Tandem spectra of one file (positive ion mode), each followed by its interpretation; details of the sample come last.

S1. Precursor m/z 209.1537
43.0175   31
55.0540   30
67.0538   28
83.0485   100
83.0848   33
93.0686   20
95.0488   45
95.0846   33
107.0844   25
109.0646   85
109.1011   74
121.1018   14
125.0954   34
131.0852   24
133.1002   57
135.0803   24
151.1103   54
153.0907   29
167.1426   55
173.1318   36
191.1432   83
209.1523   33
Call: Ion formula C13H21O2+; adduct and structure open. RT = 79 s

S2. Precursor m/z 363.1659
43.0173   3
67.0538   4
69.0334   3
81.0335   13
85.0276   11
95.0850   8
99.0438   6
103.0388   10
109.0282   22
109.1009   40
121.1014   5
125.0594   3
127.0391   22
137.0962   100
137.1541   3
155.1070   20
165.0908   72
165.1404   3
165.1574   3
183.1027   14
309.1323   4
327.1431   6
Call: Likely formula C16H26O9 ([M+H]+, ion C16H27O9+). RT = 83 s

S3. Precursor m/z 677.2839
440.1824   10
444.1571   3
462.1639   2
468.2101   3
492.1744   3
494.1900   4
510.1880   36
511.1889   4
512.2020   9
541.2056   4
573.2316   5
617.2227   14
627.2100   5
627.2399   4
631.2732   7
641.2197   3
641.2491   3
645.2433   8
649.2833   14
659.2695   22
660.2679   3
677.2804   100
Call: Formula only (level 4): C33H39F3N4O8, [M+H]+. RT = 93 s

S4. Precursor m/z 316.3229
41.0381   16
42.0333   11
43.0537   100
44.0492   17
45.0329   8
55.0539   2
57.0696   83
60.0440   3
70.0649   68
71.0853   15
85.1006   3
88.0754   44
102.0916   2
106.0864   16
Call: Likely formula C19H41NO2 ([M+H]+, ion C19H42NO2+). RT = 109 s.
Chance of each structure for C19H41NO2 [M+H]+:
- 0.44 2-[2-hydroxyethyl(pentadecyl)amino]ethanol, CCCCCCCCCCCCCCCN(CCO)CCO
- 0.04 2-[2-hydroxyethyl(13-methyltetradecyl)amino]ethanol, CC(C)CCCCCCCCCCCCN(CCO)CCO
- 0.52 not listed

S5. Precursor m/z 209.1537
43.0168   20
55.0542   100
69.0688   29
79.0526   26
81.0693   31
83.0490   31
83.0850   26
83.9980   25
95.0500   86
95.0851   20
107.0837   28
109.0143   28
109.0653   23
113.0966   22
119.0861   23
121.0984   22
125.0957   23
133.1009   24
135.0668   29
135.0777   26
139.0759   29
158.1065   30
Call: Likely formula C13H20O2 ([M+H]+, ion C13H21O2+). RT = 73 s.
Chance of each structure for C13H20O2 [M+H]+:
- 0.21 CC(=O)C=CC12OC1(C)CCCC2(C)C
- 0.79 not listed

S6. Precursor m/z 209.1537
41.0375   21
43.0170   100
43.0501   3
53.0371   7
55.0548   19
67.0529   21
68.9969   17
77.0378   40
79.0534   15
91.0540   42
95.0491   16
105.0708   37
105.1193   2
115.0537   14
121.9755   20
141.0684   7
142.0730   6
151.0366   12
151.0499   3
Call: Likely formula C13H20O2 ([M+H]+, ion C13H21O2+). RT = 82 s

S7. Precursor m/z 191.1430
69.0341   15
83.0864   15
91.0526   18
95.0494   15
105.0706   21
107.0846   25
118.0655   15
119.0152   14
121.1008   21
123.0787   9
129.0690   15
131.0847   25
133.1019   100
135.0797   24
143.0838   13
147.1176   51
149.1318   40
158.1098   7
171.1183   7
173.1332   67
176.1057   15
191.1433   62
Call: Ion formula C13H19O+; adduct and structure open. RT = 80 s

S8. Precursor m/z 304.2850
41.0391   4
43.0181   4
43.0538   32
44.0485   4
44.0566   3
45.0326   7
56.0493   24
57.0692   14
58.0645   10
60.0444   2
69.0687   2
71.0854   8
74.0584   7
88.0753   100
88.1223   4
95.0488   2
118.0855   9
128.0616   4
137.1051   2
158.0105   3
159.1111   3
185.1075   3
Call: Ion formula C17H38NO3+; adduct and structure open. Likely class: Organonitrogen compounds. RT = 105 s.
Chance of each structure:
- 0.18 dodecyl-bis(2-hydroxyethyl)-(hydroxymethyl)azanium, CCCCCCCCCCCC[N+](CO)(CCO)CCO as [M]+
- 0.05 N,N-bis(2-hydroxyethyl)tridecan-1-amine oxide, CCCCCCCCCCCCC[N+]([O-])(CCO)CCO as [M+H]+
- 0.04 CCCCCCCCCCCCO[N+](C)(CCO)CCO as [M]+ (in silico)
- 0.73 not listed

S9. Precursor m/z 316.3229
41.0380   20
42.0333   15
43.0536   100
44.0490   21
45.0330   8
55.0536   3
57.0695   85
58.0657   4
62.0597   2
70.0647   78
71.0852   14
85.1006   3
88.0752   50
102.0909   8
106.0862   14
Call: Likely formula C19H41NO2 ([M+H]+, ion C19H42NO2+). RT = 114 s.
Chance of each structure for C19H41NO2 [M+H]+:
- 0.44 2-[2-hydroxyethyl(pentadecyl)amino]ethanol, CCCCCCCCCCCCCCCN(CCO)CCO
- 0.04 2-[2-hydroxyethyl(13-methyltetradecyl)amino]ethanol, CC(C)CCCCCCCCCCCCN(CCO)CCO
- 0.52 not listed

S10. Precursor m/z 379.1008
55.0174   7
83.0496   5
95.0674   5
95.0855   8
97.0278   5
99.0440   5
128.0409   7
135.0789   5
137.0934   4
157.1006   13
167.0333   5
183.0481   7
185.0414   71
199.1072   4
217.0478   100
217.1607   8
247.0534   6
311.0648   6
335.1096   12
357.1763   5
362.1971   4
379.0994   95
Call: Likely formula C16H20O9 ([M+Na]+, ion C16H20NaO9+). RT = 80 s

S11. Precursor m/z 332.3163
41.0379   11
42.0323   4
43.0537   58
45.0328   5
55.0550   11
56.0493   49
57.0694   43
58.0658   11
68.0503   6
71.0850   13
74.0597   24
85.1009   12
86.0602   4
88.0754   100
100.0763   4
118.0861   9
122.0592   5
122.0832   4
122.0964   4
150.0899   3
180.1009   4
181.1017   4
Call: Likely formula C19H41NO3 ([M+H]+, ion C19H42NO3+). RT = 108 s.
Chance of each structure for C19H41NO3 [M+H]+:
- 0.16 CCCCCCCCCCCCCCC[N+]([O-])(CCO)CCO (in silico)
- 0.84 not listed

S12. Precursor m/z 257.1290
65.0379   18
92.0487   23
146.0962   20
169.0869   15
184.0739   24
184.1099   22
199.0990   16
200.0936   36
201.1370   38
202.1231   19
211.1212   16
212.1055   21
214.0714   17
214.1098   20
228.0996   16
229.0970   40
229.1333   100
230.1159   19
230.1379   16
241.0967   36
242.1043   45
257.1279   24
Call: Best ion formula, uncertain: C15H17N2O2+. RT = 104 s

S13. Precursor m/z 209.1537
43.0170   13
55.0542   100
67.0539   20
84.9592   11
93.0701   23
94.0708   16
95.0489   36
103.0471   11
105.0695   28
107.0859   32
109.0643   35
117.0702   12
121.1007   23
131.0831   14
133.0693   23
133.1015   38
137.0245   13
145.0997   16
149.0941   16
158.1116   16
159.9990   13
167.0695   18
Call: Ion formula C13H21O2+; adduct and structure open. RT = 82 s

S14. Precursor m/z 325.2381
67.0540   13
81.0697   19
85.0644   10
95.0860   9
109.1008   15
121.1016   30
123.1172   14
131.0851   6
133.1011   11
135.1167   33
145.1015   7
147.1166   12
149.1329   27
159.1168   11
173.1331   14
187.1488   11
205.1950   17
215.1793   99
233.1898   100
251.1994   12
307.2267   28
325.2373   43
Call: Ion formula C19H33O4+; adduct and structure open. RT = 120 s

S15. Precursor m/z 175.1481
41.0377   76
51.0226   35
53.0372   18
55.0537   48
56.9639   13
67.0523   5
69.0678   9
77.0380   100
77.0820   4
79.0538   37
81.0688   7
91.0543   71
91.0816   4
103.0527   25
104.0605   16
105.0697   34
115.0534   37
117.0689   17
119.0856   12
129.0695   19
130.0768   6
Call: Ion formula C13H19+; adduct and structure open. May be an in-source fragment. RT = 90 s

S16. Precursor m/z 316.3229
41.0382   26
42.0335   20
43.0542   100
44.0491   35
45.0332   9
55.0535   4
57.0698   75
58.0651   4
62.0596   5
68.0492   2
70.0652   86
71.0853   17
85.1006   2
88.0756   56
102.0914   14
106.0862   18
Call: Likely formula C19H41NO2 ([M+H]+, ion C19H42NO2+). RT = 117 s.
Chance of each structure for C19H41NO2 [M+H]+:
- 0.44 2-[2-hydroxyethyl(pentadecyl)amino]ethanol, CCCCCCCCCCCCCCCN(CCO)CCO
- 0.04 2-[2-hydroxyethyl(13-methyltetradecyl)amino]ethanol, CC(C)CCCCCCCCCCCCN(CCO)CCO
- 0.52 not listed

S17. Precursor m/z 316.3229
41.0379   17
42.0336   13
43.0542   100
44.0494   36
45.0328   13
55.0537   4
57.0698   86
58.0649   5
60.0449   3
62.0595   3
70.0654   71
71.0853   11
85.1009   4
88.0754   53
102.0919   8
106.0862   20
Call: Likely formula C19H41NO2 ([M+H]+, ion C19H42NO2+). Likely class: Organonitrogen compounds. RT = 120 s.
Chance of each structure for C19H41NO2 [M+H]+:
- 0.44 2-[2-hydroxyethyl(pentadecyl)amino]ethanol, CCCCCCCCCCCCCCCN(CCO)CCO
- 0.04 2-[2-hydroxyethyl(13-methyltetradecyl)amino]ethanol, CC(C)CCCCCCCCCCCCN(CCO)CCO
- 0.52 not listed

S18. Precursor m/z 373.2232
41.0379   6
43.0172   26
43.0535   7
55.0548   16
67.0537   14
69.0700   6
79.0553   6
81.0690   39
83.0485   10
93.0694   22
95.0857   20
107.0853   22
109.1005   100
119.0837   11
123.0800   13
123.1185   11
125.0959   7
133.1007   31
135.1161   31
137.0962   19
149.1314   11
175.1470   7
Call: Likely formula C19H32O7 ([M+H]+, ion C19H33O7+). RT = 89 s.
Chance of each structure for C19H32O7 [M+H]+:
- 0.07 Megastigm-5-en-4-one 9-glucoside, CC1=C(CCC(C)OC2OC(CO)C(O)C(O)C2O)C(C)(C)CCC1=O
- 0.06 CC1=CC(=O)CC(C)(C)C1CCC(C)OC1OC(CO)C(O)C(O)C1O
- 0.87 not listed

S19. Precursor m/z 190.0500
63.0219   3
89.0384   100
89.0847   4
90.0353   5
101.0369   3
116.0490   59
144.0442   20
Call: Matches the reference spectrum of Kynurenic acid. Formula C10H7NO3, ion [M+H]+, structure O=C(O)c1cc(=O)c2ccccc2[nH]1. RT = 74 s

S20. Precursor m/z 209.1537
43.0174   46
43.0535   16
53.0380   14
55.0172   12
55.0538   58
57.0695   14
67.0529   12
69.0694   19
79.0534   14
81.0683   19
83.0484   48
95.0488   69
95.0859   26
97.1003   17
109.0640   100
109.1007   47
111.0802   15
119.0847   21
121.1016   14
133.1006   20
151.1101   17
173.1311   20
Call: Likely formula C13H20O2 ([M+H]+, ion C13H21O2+). RT = 79 s

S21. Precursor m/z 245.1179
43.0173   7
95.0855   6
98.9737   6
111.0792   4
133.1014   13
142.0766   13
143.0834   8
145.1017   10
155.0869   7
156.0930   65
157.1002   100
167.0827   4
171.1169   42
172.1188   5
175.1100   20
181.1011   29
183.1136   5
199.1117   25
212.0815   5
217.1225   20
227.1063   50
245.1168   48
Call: Ion formula C15H17O3+; adduct and structure open. RT = 90 s

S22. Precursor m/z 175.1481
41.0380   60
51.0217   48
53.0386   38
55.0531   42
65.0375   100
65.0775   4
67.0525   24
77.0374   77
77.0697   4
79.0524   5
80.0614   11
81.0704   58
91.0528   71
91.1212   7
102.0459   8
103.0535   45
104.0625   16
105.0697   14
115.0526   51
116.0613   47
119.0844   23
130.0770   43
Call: Ion formula C13H19+; adduct and structure open. May be an in-source fragment. RT = 87 s

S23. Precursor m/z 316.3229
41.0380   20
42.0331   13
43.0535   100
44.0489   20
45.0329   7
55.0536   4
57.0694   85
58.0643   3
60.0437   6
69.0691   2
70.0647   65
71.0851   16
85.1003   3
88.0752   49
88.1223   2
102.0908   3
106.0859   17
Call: Likely formula C19H41NO2 ([M+H]+, ion C19H42NO2+). Likely class: Organonitrogen compounds. RT = 108 s.
Chance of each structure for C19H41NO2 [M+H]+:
- 0.44 2-[2-hydroxyethyl(pentadecyl)amino]ethanol, CCCCCCCCCCCCCCCN(CCO)CCO
- 0.04 2-[2-hydroxyethyl(13-methyltetradecyl)amino]ethanol, CC(C)CCCCCCCCCCCCN(CCO)CCO
- 0.52 not listed

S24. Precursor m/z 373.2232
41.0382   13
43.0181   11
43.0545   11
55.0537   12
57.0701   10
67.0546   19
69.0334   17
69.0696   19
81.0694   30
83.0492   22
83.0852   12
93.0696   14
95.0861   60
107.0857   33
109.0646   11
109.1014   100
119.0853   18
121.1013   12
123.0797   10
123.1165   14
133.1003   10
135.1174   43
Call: Tentative: Megastigm-5-en-4-one 9-glucoside (C19H32O7, [M+H]+), CC1=C(CCC(C)OC2OC(CO)C(O)C(O)C2O)C(C)(C)CCC1=O, or a close isomer. RT = 88 s

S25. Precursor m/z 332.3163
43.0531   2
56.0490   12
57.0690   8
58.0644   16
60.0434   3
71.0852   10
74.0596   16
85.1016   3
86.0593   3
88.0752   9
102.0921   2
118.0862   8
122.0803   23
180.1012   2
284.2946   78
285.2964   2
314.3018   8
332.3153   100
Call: Ion formula C19H42NO3+; adduct and structure open. Likely class: Organonitrogen compounds. RT = 116 s.
Chance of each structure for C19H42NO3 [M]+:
- 0.14 CCCCCCCCCCCCCCC[N+](O)(CCO)CCO (in silico)
- 0.86 not listed

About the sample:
Sample origin: Thapsia garganica
Preparation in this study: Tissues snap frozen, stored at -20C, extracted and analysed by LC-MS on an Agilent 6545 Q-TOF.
Project: Thapsia Chemical Defense
Tags: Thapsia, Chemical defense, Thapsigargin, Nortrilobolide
